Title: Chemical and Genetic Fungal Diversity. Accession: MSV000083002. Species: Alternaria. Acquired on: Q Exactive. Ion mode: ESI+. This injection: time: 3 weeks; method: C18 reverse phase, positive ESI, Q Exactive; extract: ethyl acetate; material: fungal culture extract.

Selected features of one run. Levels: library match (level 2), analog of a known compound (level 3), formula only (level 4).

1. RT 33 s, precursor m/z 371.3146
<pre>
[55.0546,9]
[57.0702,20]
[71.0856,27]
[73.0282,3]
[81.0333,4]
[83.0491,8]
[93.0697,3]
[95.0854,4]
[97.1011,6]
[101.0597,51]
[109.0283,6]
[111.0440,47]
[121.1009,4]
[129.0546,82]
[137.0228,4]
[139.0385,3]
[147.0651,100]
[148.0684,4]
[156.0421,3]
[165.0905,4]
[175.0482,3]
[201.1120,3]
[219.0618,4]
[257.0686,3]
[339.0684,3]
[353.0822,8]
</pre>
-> Formula C22H42O4, ion [M+H]+. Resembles Di(2-ethylhexyl) adipate (CCCCC(CC)COC(=O)CCCCC(=O)OCC(CC)CCCC) but not peak for peak; possibly an isomer.
Peak formulas, by exact mass: m/z 147.0651 C6H11O4+; m/z 129.0546 C6H9O3+; m/z 111.0440 C6H7O2+; m/z 101.0597 C5H9O2+; m/z 71.0856 C5H11+; m/z 57.0702 C4H9+; m/z 55.0546 C4H7+

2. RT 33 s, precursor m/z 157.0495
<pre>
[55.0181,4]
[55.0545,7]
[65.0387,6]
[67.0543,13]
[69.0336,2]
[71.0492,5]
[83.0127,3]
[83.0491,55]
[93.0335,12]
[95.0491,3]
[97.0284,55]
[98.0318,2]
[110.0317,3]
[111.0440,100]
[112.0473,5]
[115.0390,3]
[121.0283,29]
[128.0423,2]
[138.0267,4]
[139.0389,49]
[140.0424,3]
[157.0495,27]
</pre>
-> Ion C7H9O4+, likely [M+H]+ of C7H8O4; structure open. Confidence 0.89.
Peak formulas, by exact mass: m/z 157.0495 C7H9O4+ precursor; m/z 139.0389 C7H7O3+ loss of H2O; m/z 121.0283 C7H5O2+ loss of 2 H2O; m/z 111.0440 C6H7O2+ loss of CH2O2; m/z 97.0284 C5H5O2+ loss of C2H4O2; m/z 93.0335 C6H5O+ loss of CH2O2 + H2O; m/z 83.0491 C5H7O+ loss of C2H2O3; m/z 71.0492 C4H7O+ loss of C3H2O3; m/z 67.0543 C5H7+ loss of C2H2O4; m/z 65.0387 C5H5+ loss of C2H4O4; m/z 55.0545 C4H7+

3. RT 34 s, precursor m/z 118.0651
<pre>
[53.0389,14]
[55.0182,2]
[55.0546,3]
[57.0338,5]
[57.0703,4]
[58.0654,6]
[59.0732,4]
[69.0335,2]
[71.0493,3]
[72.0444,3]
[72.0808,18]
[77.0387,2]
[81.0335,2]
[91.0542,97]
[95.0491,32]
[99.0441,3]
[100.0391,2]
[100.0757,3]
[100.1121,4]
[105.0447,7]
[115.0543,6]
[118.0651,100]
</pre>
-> Composition C8H8N+; not identified further. Confidence 1.00.
Peak formulas, by exact mass: m/z 118.0651 C8H8N+ precursor; m/z 91.0542 C7H7+ loss of HCN; m/z 53.0389 C4H5+ loss of C4H3N

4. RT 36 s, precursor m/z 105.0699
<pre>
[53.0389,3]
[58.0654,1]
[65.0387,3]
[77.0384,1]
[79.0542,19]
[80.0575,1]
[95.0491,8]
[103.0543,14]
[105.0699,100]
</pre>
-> Composition C8H9+; not identified further. Confidence 1.00.
Peak formulas, by exact mass: m/z 105.0699 C8H9+ precursor; m/z 79.0542 C6H7+ loss of C2H2; m/z 65.0387 C5H5+ loss of C3H4; m/z 53.0389 C4H5+ loss of C4H4

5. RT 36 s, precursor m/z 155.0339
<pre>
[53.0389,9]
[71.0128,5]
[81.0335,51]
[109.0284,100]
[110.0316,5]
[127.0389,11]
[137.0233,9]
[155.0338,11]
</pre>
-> Composition C7H7O4+; not identified further. Confidence 1.00.
Peak formulas, by exact mass: m/z 155.0338 C7H7O4+ precursor; m/z 137.0233 C7H5O3+ loss of H2O; m/z 127.0389 C6H7O3+ loss of CO; m/z 109.0284 C6H5O2+ loss of CH2O2; m/z 81.0335 C5H5O+ loss of C2H2O3; m/z 71.0128 C3H3O2+ loss of C4H4O2; m/z 53.0389 C4H5+

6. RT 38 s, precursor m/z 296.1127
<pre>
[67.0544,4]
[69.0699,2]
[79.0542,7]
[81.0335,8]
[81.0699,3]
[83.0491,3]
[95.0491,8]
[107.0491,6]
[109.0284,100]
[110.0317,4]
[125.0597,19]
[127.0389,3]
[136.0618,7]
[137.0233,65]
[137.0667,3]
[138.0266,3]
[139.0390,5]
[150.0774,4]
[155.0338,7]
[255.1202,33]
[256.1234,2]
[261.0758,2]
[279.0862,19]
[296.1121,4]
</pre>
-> Ion C14H18NO6+, likely [M+NH4]+ of C14H14O6; structure open. Confidence 0.99.
Peak formulas, by exact mass: m/z 296.1121 C14H18NO6+ precursor; m/z 279.0862 C14H15O6+ loss of NH3; m/z 155.0338 C7H7O4+; m/z 139.0390 C7H7O3+; m/z 137.0233 C7H5O3+; m/z 125.0597 C7H9O2+; m/z 109.0284 C6H5O2+; m/z 107.0491 C7H7O+; m/z 95.0491 C6H7O+; m/z 81.0335 C5H5O+; m/z 79.0542 C6H7+

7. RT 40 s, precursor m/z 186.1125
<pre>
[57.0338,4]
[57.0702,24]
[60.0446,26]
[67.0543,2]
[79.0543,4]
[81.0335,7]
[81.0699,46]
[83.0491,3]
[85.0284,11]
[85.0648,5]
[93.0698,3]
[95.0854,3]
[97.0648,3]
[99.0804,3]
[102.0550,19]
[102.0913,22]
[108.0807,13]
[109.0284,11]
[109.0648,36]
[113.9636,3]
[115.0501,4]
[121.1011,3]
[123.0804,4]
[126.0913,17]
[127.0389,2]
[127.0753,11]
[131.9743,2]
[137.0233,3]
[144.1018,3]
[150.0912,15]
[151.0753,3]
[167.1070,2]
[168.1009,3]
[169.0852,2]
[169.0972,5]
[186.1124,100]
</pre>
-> Composition C9H16NO3+; not identified further. Confidence 0.95.
Peak formulas, by exact mass: m/z 186.1124 C9H16NO3+ precursor; m/z 169.0852 C9H13O3+ loss of NH3; m/z 168.1009 C9H14NO2+ loss of H2O; m/z 151.0753 C9H11O2+ loss of H2O + NH3; m/z 150.0912 C9H12NO+ loss of 2 H2O; m/z 144.1018 C7H14NO2+ loss of C2H2O; m/z 127.0753 C7H11O2+ loss of C2H5NO; m/z 127.0389 C6H7O3+ loss of C3H9N; m/z 126.0913 C7H12NO+ loss of C2H4O2; m/z 123.0804 C8H11O+ loss of CH5NO2; m/z 109.0648 C7H9O+ loss of C2H7NO2; m/z 109.0284 C6H5O2+ loss of C3H11NO; m/z 108.0807 C7H10N+ loss of C2H6O3; m/z 102.0913 C5H12NO+ loss of C4H4O2; m/z 102.0550 C4H8NO2+ loss of C5H8O; m/z 99.0804 C6H11O+ loss of C3H5NO2; m/z 97.0648 C6H9O+ loss of C3H7NO2; m/z 95.0854 C7H11+ loss of C2H5NO3; m/z 93.0698 C7H9+ loss of C2H7NO3; m/z 85.0648 C5H9O+; m/z 85.0284 C4H5O2+; m/z 83.0491 C5H7O+; m/z 81.0699 C6H9+; m/z 81.0335 C5H5O+; m/z 79.0543 C6H7+; m/z 67.0543 C5H7+; m/z 60.0446 C2H6NO+; m/z 57.0702 C4H9+; m/z 57.0338 C3H5O+

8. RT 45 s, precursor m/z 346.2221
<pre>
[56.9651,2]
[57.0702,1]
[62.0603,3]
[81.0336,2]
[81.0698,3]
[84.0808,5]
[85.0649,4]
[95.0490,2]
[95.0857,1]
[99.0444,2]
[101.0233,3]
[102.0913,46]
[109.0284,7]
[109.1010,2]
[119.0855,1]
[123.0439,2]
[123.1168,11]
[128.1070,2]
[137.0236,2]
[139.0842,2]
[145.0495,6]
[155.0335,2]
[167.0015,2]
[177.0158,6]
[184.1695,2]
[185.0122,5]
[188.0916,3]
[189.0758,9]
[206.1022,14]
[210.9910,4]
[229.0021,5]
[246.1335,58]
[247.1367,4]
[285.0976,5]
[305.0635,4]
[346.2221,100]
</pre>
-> Ion C17H32NO6+, likely [M+H]+ of C17H31NO6; structure open. Confidence 0.96.
Ranked candidates for C17H31NO6 [M+H]+: CC1(C)CC(O)CC(C)(C)N1CCOC(=O)CCC(=O)OCCO (in silico), p=16%; COC(=O)CC(OCCN1C(C)(C)CC(O)CC1(C)C)C(=O)OC, p=3%; none of these, p=81%
Peak formulas, by exact mass: m/z 346.2221 C17H32NO6+ precursor; m/z 246.1335 C11H20NO5+; m/z 206.1022 C8H16NO5+; m/z 189.0758 C8H13O5+; m/z 188.0916 C8H14NO4+; m/z 184.1695 C11H22NO+; m/z 145.0495 C6H9O4+; m/z 128.1070 C7H14NO+; m/z 123.1168 C9H15+; m/z 109.0284 C6H5O2+; m/z 102.0913 C5H12NO+; m/z 101.0233 C4H5O3+; m/z 85.0649 C5H9O+; m/z 84.0808 C5H10N+; m/z 81.0698 C6H9+; m/z 62.0603 C2H8NO+

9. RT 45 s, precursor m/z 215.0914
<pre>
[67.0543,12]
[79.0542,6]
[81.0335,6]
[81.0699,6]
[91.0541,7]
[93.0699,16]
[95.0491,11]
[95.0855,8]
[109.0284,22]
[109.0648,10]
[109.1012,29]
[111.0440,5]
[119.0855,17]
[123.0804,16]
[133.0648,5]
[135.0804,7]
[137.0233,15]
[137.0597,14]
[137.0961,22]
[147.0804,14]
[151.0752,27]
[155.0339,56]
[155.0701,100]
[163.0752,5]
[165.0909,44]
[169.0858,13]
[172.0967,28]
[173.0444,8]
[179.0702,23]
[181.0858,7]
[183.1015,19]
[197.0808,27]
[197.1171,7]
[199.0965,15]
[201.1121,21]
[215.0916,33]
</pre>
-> Ion C10H15O5+, likely [M+H]+ of C10H14O5; structure open. Confidence 0.88.
Peak formulas, by exact mass: m/z 215.0916 C10H15O5+ precursor; m/z 197.0808 C10H13O4+ loss of H2O; m/z 179.0702 C10H11O3+ loss of 2 H2O; m/z 173.0444 C7H9O5+ loss of C3H6; m/z 169.0858 C9H13O3+ loss of CH2O2; m/z 155.0701 C8H11O3+ loss of C2H4O2; m/z 155.0339 C7H7O4+ loss of C3H8O; m/z 151.0752 C9H11O2+ loss of CH2O2 + H2O; m/z 137.0961 C9H13O+ loss of CH2O4; m/z 137.0597 C8H9O2+ loss of C2H6O3; m/z 137.0233 C7H5O3+ loss of C3H10O2; m/z 135.0804 C9H11O+ loss of CH4O4; m/z 133.0648 C9H9O+ loss of CH6O4; m/z 123.0804 C8H11O+ loss of C2H4O4; m/z 119.0855 C9H11+ loss of CH4O5; m/z 111.0440 C6H7O2+; m/z 109.1012 C8H13+; m/z 109.0648 C7H9O+; m/z 109.0284 C6H5O2+; m/z 95.0855 C7H11+; m/z 95.0491 C6H7O+; m/z 93.0699 C7H9+; m/z 91.0541 C7H7+; m/z 81.0699 C6H9+; m/z 81.0335 C5H5O+; m/z 79.0542 C6H7+; m/z 67.0543 C5H7+

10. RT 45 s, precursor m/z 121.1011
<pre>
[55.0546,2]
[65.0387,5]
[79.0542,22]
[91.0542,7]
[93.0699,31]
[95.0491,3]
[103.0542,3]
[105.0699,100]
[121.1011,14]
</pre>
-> Composition C9H13+; not identified further. Confidence 1.00.
Peak formulas, by exact mass: m/z 105.0699 C8H9+ loss of CH4; m/z 93.0699 C7H9+ loss of C2H4; m/z 91.0542 C7H7+ loss of C2H6; m/z 79.0542 C6H7+ loss of C3H6; m/z 65.0387 C5H5+ loss of C4H8

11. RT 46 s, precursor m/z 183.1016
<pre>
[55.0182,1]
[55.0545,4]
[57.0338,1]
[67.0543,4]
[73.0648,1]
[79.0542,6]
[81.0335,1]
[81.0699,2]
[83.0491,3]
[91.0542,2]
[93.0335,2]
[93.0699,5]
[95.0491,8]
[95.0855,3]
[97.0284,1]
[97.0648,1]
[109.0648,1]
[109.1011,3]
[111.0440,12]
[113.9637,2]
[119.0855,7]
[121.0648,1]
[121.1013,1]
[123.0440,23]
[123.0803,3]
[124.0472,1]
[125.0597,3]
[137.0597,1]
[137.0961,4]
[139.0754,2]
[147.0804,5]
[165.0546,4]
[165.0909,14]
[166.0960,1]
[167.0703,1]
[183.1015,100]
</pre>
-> Composition C10H15O3+; not identified further. Confidence 1.00.
Peak formulas, by exact mass: m/z 183.1015 C10H15O3+ precursor; m/z 167.0703 C9H11O3+ loss of CH4; m/z 165.0909 C10H13O2+ loss of H2O; m/z 147.0804 C10H11O+ loss of 2 H2O; m/z 139.0754 C8H11O2+ loss of C2H4O; m/z 137.0961 C9H13O+ loss of CH2O2; m/z 137.0597 C8H9O2+ loss of C2H6O; m/z 125.0597 C7H9O2+ loss of C3H6O; m/z 123.0803 C8H11O+ loss of C2H4O2; m/z 123.0440 C7H7O2+ loss of C3H8O; m/z 121.0648 C8H9O+ loss of C2H6O2; m/z 119.0855 C9H11+ loss of CH2O2 + H2O; m/z 111.0440 C6H7O2+ loss of C4H8O; m/z 109.1011 C8H13+ loss of C2H2O3; m/z 109.0648 C7H9O+ loss of C3H6O2; m/z 97.0648 C6H9O+ loss of C4H6O2; m/z 95.0855 C7H11+ loss of C3H4O3; m/z 95.0491 C6H7O+ loss of C4H8O2; m/z 93.0699 C7H9+ loss of C3H6O3; m/z 93.0335 C6H5O+ loss of C4H10O2; m/z 91.0542 C7H7+ loss of C3H8O3; m/z 83.0491 C5H7O+; m/z 81.0699 C6H9+; m/z 81.0335 C5H5O+; m/z 79.0542 C6H7+; m/z 67.0543 C5H7+; m/z 55.0545 C4H7+

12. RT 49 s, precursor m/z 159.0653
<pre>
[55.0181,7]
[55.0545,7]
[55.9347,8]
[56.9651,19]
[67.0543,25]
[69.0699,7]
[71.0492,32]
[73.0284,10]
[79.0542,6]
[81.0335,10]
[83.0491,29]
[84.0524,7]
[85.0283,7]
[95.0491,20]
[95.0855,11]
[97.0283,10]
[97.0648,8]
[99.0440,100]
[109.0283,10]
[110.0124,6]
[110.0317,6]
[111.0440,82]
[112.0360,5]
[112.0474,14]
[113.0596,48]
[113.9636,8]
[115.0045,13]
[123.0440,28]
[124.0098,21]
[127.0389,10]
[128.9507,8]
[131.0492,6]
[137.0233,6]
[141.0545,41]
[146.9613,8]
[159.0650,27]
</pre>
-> Composition C7H11O4+; not identified further. Confidence 1.00.
Peak formulas, by exact mass: m/z 159.0650 C7H11O4+ precursor; m/z 141.0545 C7H9O3+ loss of H2O; m/z 127.0389 C6H7O3+ loss of CH4O; m/z 123.0440 C7H7O2+ loss of 2 H2O; m/z 113.0596 C6H9O2+ loss of CH2O2; m/z 111.0440 C6H7O2+ loss of CH4O2; m/z 109.0283 C6H5O2+ loss of CH6O2; m/z 99.0440 C5H7O2+ loss of C2H4O2; m/z 97.0648 C6H9O+ loss of CH2O3; m/z 97.0283 C5H5O2+ loss of C2H6O2; m/z 95.0491 C6H7O+ loss of CH2O2 + H2O; m/z 85.0283 C4H5O2+ loss of C3H6O2; m/z 83.0491 C5H7O+ loss of C2H4O3; m/z 81.0335 C5H5O+ loss of C2H6O3; m/z 79.0542 C6H7+ loss of CH4O4; m/z 73.0284 C3H5O2+ loss of C4H6O2; m/z 71.0492 C4H7O+ loss of C3H4O3; m/z 69.0699 C5H9+ loss of C2H2O4; m/z 67.0543 C5H7+ loss of C2H4O4; m/z 55.0545 C4H7+; m/z 55.0181 C3H3O+

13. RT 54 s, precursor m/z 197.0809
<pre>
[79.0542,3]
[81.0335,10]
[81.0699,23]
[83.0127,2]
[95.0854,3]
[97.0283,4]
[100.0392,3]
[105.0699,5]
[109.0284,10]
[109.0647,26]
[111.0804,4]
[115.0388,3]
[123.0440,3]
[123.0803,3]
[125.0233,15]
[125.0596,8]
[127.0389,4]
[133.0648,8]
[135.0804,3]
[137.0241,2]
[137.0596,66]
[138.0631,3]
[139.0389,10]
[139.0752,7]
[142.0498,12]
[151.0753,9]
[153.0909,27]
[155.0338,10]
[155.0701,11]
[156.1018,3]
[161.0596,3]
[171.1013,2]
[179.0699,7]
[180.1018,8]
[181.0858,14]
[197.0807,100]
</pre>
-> Composition C10H13O4+; not identified further. Confidence 1.00.
Peak formulas, by exact mass: m/z 197.0807 C10H13O4+ precursor; m/z 179.0699 C10H11O3+ loss of H2O; m/z 161.0596 C10H9O2+ loss of 2 H2O; m/z 155.0701 C8H11O3+ loss of C2H2O; m/z 155.0338 C7H7O4+ loss of C3H6; m/z 153.0909 C9H13O2+ loss of CO2; m/z 151.0753 C9H11O2+ loss of CH2O2; m/z 139.0752 C8H11O2+ loss of C2H2O2; m/z 139.0389 C7H7O3+ loss of C3H6O; m/z 137.0596 C8H9O2+ loss of C2H4O2; m/z 135.0804 C9H11O+ loss of CH2O3; m/z 133.0648 C9H9O+ loss of CH2O2 + H2O; m/z 127.0389 C6H7O3+ loss of C4H6O; m/z 125.0596 C7H9O2+ loss of C3H4O2; m/z 125.0233 C6H5O3+ loss of C4H8O; m/z 123.0803 C8H11O+ loss of C2H2O3; m/z 115.0388 C5H7O3+ loss of C5H6O; m/z 111.0804 C7H11O+ loss of C3H2O3; m/z 109.0647 C7H9O+ loss of C3H4O3; m/z 109.0284 C6H5O2+ loss of C4H8O2; m/z 105.0699 C8H9+ loss of C2H4O4; m/z 97.0283 C5H5O2+; m/z 95.0854 C7H11+; m/z 81.0699 C6H9+; m/z 81.0335 C5H5O+

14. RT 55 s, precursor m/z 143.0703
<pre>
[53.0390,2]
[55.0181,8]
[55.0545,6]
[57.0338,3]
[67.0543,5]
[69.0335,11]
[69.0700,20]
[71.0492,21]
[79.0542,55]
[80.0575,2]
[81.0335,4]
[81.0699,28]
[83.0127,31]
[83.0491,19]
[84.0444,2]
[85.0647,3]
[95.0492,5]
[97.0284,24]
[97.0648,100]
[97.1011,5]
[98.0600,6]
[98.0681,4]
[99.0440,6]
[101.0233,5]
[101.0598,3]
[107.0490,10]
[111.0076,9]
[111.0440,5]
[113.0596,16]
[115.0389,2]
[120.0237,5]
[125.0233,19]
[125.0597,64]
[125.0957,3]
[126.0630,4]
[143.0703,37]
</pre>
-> Composition C7H11O3+; not identified further. Confidence 1.00.
Peak formulas, by exact mass: m/z 143.0703 C7H11O3+ precursor; m/z 125.0597 C7H9O2+ loss of H2O; m/z 113.0596 C6H9O2+ loss of CH2O; m/z 111.0440 C6H7O2+ loss of CH4O; m/z 107.0490 C7H7O+ loss of 2 H2O; m/z 101.0233 C4H5O3+ loss of C3H6; m/z 99.0440 C5H7O2+ loss of C2H4O; m/z 97.0648 C6H9O+ loss of CH2O2; m/z 97.0284 C5H5O2+ loss of C2H6O; m/z 95.0492 C6H7O+ loss of CH4O2; m/z 83.0491 C5H7O+ loss of C2H4O2; m/z 83.0127 C4H3O2+ loss of C3H8O; m/z 81.0699 C6H9+ loss of CH2O3; m/z 79.0542 C6H7+ loss of CH2O2 + H2O; m/z 71.0492 C4H7O+ loss of C3H4O2; m/z 69.0700 C5H9+ loss of C2H2O3; m/z 69.0335 C4H5O+ loss of C3H6O2; m/z 67.0543 C5H7+ loss of C2H4O3; m/z 55.0545 C4H7+ loss of C3H4O3; m/z 55.0181 C3H3O+ loss of C4H8O2

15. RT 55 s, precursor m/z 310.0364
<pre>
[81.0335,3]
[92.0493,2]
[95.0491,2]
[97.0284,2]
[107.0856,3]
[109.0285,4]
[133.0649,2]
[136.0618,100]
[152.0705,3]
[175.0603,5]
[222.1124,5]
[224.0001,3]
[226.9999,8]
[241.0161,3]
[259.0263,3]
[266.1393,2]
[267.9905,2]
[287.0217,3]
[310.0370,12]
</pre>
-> No annotation.

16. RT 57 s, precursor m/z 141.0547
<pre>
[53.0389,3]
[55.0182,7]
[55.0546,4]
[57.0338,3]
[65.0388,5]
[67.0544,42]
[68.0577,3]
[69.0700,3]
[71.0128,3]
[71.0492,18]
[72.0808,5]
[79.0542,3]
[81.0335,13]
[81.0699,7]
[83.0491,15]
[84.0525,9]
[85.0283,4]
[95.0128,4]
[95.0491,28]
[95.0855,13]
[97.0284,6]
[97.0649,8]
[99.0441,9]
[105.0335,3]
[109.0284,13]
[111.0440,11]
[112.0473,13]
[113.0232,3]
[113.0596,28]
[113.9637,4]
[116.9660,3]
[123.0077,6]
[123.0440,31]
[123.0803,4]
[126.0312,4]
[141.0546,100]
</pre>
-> Composition C7H9O3+; not identified further. Confidence 0.99.
Peak formulas, by exact mass: m/z 141.0546 C7H9O3+ precursor; m/z 126.0312 C6H6O3+•; m/z 123.0440 C7H7O2+ loss of H2O; m/z 113.0596 C6H9O2+ loss of CO; m/z 113.0232 C5H5O3+ loss of C2H4; m/z 111.0440 C6H7O2+ loss of CH2O; m/z 109.0284 C6H5O2+ loss of CH4O; m/z 105.0335 C7H5O+ loss of 2 H2O; m/z 99.0441 C5H7O2+ loss of C2H2O; m/z 97.0649 C6H9O+ loss of CO2; m/z 97.0284 C5H5O2+ loss of C2H4O; m/z 95.0491 C6H7O+ loss of CH2O2; m/z 95.0128 C5H3O2+ loss of C2H6O; m/z 85.0283 C4H5O2+ loss of C3H4O; m/z 83.0491 C5H7O+ loss of C2H2O2; m/z 81.0335 C5H5O+ loss of C2H4O2; m/z 79.0542 C6H7+ loss of CH2O3; m/z 71.0492 C4H7O+ loss of C3H2O2; m/z 71.0128 C3H3O2+ loss of C4H6O; m/z 69.0700 C5H9+ loss of C2O3; m/z 67.0544 C5H7+ loss of C2H2O3; m/z 65.0388 C5H5+ loss of C2H4O3; m/z 57.0338 C3H5O+ loss of C4H4O2; m/z 55.0546 C4H7+ loss of C3H2O3; m/z 55.0182 C3H3O+ loss of C4H6O2; m/z 53.0389 C4H5+ loss of C3H4O3

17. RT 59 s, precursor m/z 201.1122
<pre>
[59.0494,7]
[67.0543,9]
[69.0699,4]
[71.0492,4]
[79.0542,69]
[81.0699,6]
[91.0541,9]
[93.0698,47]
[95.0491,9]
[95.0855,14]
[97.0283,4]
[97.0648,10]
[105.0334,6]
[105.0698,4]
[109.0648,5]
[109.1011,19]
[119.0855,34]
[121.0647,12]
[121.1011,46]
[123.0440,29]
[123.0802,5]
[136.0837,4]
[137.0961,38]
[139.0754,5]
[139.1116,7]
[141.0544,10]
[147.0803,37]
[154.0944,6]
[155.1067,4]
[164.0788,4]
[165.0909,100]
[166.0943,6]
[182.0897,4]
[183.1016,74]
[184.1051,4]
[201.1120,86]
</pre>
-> Composition C10H17O4+; not identified further. Confidence 1.00.
Peak formulas, by exact mass: m/z 201.1120 C10H17O4+ precursor; m/z 183.1016 C10H15O3+ loss of H2O; m/z 165.0909 C10H13O2+ loss of 2 H2O; m/z 147.0803 C10H11O+ loss of 3 H2O; m/z 141.0544 C7H9O3+ loss of C3H8O; m/z 139.1116 C9H15O+ loss of CH2O3; m/z 139.0754 C8H11O2+ loss of C2H6O2; m/z 137.0961 C9H13O+ loss of CH2O2 + H2O; m/z 123.0802 C8H11O+ loss of C2H6O3; m/z 123.0440 C7H7O2+ loss of C3H10O2; m/z 121.0647 C8H9O+ loss of C2H8O3; m/z 119.0855 C9H11+ loss of CH6O4; m/z 109.1011 C8H13+ loss of C2H4O4; m/z 109.0648 C7H9O+ loss of C3H8O3; m/z 105.0698 C8H9+ loss of C2H8O4; m/z 105.0334 C7H5O+ loss of C3H12O3; m/z 97.0648 C6H9O+; m/z 97.0283 C5H5O2+; m/z 95.0855 C7H11+; m/z 95.0491 C6H7O+; m/z 93.0698 C7H9+; m/z 91.0541 C7H7+; m/z 81.0699 C6H9+; m/z 79.0542 C6H7+; m/z 71.0492 C4H7O+; m/z 69.0699 C5H9+; m/z 67.0543 C5H7+; m/z 59.0494 C3H7O+

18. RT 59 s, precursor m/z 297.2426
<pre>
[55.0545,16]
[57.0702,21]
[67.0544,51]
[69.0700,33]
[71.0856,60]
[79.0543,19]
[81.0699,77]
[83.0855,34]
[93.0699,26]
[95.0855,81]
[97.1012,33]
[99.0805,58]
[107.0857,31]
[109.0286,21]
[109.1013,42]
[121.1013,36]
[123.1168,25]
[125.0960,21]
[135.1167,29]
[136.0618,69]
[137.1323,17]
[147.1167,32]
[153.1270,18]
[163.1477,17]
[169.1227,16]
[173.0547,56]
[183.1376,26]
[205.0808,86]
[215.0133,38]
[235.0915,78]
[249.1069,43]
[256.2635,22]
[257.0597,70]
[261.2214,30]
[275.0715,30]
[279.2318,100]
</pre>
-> Composition C18H33O3+; not identified further. Confidence 1.00.
Peak formulas, by exact mass: m/z 279.2318 C18H31O2+ loss of H2O; m/z 261.2214 C18H29O+ loss of 2 H2O; m/z 183.1376 C11H19O2+; m/z 169.1227 C10H17O2+; m/z 163.1477 C12H19+; m/z 153.1270 C10H17O+; m/z 147.1167 C11H15+; m/z 137.1323 C10H17+; m/z 135.1167 C10H15+; m/z 125.0960 C8H13O+; m/z 123.1168 C9H15+; m/z 109.1013 C8H13+; m/z 109.0286 C6H5O2+; m/z 107.0857 C8H11+; m/z 99.0805 C6H11O+; m/z 97.1012 C7H13+; m/z 95.0855 C7H11+; m/z 93.0699 C7H9+; m/z 83.0855 C6H11+; m/z 81.0699 C6H9+; m/z 79.0543 C6H7+; m/z 71.0856 C5H11+; m/z 69.0700 C5H9+; m/z 67.0544 C5H7+; m/z 57.0702 C4H9+; m/z 55.0545 C4H7+
